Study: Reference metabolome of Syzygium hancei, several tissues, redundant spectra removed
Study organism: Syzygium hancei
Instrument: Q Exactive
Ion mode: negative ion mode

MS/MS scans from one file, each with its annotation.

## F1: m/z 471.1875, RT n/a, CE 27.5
strong (>30%): 59.0138 [C2H3O2-] 85.0296 [C4H5O2-] 103.0402 [C4H7O3-] 265.0927 [C10H17O8-] 427.1974 [C21H31O9- (loss of CO2)] 471.1864 [C22H31O11- precursor]
medium (5-30%): 71.0139 [C3H3O2-] 89.0244 [C3H5O3-] 101.0243 [C4H5O3-] 179.1078 [C11H15O2-]
Identity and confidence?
Likely formula C22H32O11 ([M-H]-, ion C22H31O11-).

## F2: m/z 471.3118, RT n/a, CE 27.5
strong (>30%): 471.3111 [C29H43O5- precursor]
medium (5-30%): 433.2232 453.3016 [C29H41O4- (loss of H2O)]
weak (<5%): 71.0502 [C4H7O-] 125.0248 [C6H5O3-] 377.2854 [C27H37O- (loss of C2H6O4)] 407.2945 427.3222 [C28H43O3- (loss of CO2)] 435.2339 454.3067
Which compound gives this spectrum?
Ion formula C29H43O5-; adduct and structure open.

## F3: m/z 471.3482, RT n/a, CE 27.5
strong (>30%): 471.3497 [C30H47O4- precursor]
weak (<5%): 57.0345 [C3H5O-] 59.0137 [C2H3O2-] 71.0503 [C4H7O-] 125.0248 [C6H5O3-] 433.2237 453.3029
Which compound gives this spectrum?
Ion formula C30H47O4-; adduct and structure open.

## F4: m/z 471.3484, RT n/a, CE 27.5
strong (>30%): 407.3316 [C29H43O- (loss of CH2O2 + H2O)] 471.3517 [C30H47O4- precursor]
medium (5-30%): 60.9930 [CHO3-] 453.3360
weak (<5%): 59.0137 [C2H3O2-] 61.9881 69.0345 [C4H5O-] 391.2986 408.3340 409.3491 [C29H45O- (loss of CH2O3)]
What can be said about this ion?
Ion formula C30H47O4-; adduct and structure open.

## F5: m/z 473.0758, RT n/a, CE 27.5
strong (>30%): 150.0323 [C8H6O3-•] 165.0557 [C9H9O3-] 195.0664 [C10H11O4-] 245.0125 [C9H9O6S-] 275.0230 [C10H11O7S-] 473.0764 [C19H21O12S- precursor]
medium (5-30%): 59.0138 [C2H3O2-] 79.9574 80.9652 [HO3S-] 197.0457 [C9H9O5-]
Best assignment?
Likely formula C19H22O12S ([M-H]-, ion C19H21O12S-).
